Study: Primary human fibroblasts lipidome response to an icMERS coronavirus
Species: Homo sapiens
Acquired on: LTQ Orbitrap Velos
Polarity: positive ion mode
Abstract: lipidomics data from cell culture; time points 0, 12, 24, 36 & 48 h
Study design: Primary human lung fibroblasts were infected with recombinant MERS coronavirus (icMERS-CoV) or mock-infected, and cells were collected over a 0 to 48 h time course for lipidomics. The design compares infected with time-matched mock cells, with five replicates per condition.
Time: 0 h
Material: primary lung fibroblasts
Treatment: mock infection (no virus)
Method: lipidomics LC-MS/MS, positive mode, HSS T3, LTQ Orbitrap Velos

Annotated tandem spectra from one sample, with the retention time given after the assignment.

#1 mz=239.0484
116.9678:147;
117.9715:38;
133.0862:51;
138.0006:953 <C6H4NOS+ loss of C4H7NO2>;
138.9847:85;
156.0114:91 <C6H6NO2S+ loss of C4H5NO>;
162.0007:450;
179.0272:1000 <C8H7N2OS+ loss of C2H4O2>;
179.0773:32;
179.1556:29;
180.0110:126 <C8H6NO2S+ loss of C2H5NO>;
180.9954:610 <C8H5O3S+ loss of C2H6N2>;
181.0251:27;
181.0846:33;
182.1551:48;
193.0842:26;
196.0393:112;
197.0390:256 <C8H9N2O2S+ loss of C2H2O>;
197.1290:22;
221.1186:28;
221.1505:23;
221.2036:22
Assignment: Best formula C10H10N2O3S as [M+H]+; not identified further. RT 87.5 min.

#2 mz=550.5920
294.3161:14 <C20H40N+>;
296.3319:29 <C20H42N+>;
298.3112:15 <C19H40NO+>;
532.5839:9 <C37H74N+ loss of H2O>;
550.5932:1000 <C37H76NO+ (precursor)>
Assignment: Ion formula C37H76NO+; adduct and structure open. Estimated probability 0.98. RT 68.8 min.
Ranked candidates for C37H75NO [M+H]+: 0.26 N-octadecylnonadecanamide, CCCCCCCCCCCCCCCCCCNC(=O)CCCCCCCCCCCCCCCCCC; 0.07 N-methyl-N-octadecyloctadecanamide, CCCCCCCCCCCCCCCCCCN(C)C(=O)CCCCCCCCCCCCCCCCC; 0.05 N,N-dioctadecylformamide, CCCCCCCCCCCCCCCCCCN(C=O)CCCCCCCCCCCCCCCCCC; 0.62 something else

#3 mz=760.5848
184.0396:1000 <C11H6NO2+>;
185.0624:10;
280.9991:14;
504.4314:11;
566.8085:12;
619.7885:13;
684.7235:11;
699.9768:15;
701.8834:20;
702.7677:11;
703.7643:11;
704.9698:17;
715.7523:11;
724.8936:14;
729.0272:18;
741.9516:55;
742.9232:104;
743.9802:49
Assignment: Ion formula C42H83NO8P+; adduct and structure open. Class: Glycerophospholipids. Estimated probability 0.98. RT 70.9 min.

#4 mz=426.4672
100.1120:12;
114.1277:11;
156.1751:9;
282.3160:13;
324.3629:22;
338.3787:847 <C23H48N+ loss of C5H12O>;
339.3862:67;
340.3944:78 <C23H50N+ loss of C5H10O>;
356.3893:625 <C23H50NO+ loss of C5H10>;
382.4412:31;
426.4673:1000 <C28H60NO+ (precursor)>
Assignment: Ion formula C28H60NO+; adduct and structure open. Estimated probability 0.98. RT 68.2 min.

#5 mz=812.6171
125.0000:21;
146.9821:187;
147.9855:11;
184.0737:1000 <C5H15NO4P+>;
185.0773:41;
207.9986:38;
605.5517:23;
606.5546:74;
607.5585:31;
627.5323:35;
628.5359:184;
629.5399:70;
752.5285:115;
753.5332:53;
812.6106:47 <C46H87NO8P+ (precursor)>
Assignment: Likely formula C46H86NO8P ([M+H]+, ion C46H87NO8P+). Class: Glycerophospholipids. Estimated probability 0.99. RT 62.9 min.

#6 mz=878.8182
95.0853:240 <C7H11+>;
97.1009:119 <C7H13+>;
109.1011:176 <C8H13+>;
111.1168:69 <C8H15+>;
121.1013:58 <C9H13+>;
123.1169:107 <C9H15+>;
135.1167:69 <C10H15+>;
137.1325:60 <C10H17+>;
184.0738:58;
239.2371:137 <C16H31O+>;
247.2424:56 <C18H31+>;
265.2527:157 <C18H33O+>;
267.2683:95 <C18H35O+>;
313.2738:40;
341.3044:42 <C21H41O3+>;
551.5047:78 <C35H67O4+>;
577.5190:1000 <C37H69O4+>;
578.5230:473;
579.5345:971 <C37H71O4+>;
580.5387:456;
605.5507:876 <C39H73O4+>;
606.5538:457
Assignment: Level 3: TG 52:1 | C55H104O6 | [M+NH4]+. RT 72.0 min.

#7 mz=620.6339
95.0853:110 <C7H11+>;
97.1010:33;
109.1012:67 <C8H13+>;
111.1168:11;
123.1170:38;
137.1327:14;
239.2370:13;
282.3158:127 <C19H40N+>;
298.3106:542 <C19H40NO+>;
308.3315:18;
310.3474:16;
326.3422:130 <C21H44NO+>;
338.3784:1000 <C23H48N+>;
354.3735:597 <C23H48NO+>;
364.3941:132 <C25H50N+>;
380.3892:10;
382.4045:852 <C25H52NO+>;
564.6065:12
Assignment: Ion formula C41H82NO2+; adduct and structure open. Estimated probability 0.97. RT 70.9 min.

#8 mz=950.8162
91.0540:281 <C7H7+>;
93.0697:298 <C7H9+>;
95.0853:582 <C7H11+>;
105.0698:244 <C8H9+>;
107.0855:255 <C8H11+>;
109.1011:449 <C8H13+>;
117.0697:208 <C9H9+>;
119.0855:294 <C9H11+>;
121.1011:412 <C9H13+>;
131.0856:338 <C10H11+>;
133.1012:274 <C10H13+>;
135.1169:395 <C10H15+>;
145.1013:253 <C11H13+>;
147.1170:221 <C11H15+>;
201.1642:214 <C15H21+>;
265.2527:345 <C18H33O+>;
339.2896:281 <C21H39O3+>;
601.5193:505 <C39H69O4+>;
603.5345:936 <C39H71O4+>;
627.5342:450 <C41H71O4+>;
651.5346:1000 <C43H71O4+>;
677.5500:384 <C45H73O4+>
Assignment: [M+NH4]+ of TG 58:7, C61H104O6 (rule-based lipid annotation). RT 70.7 min.
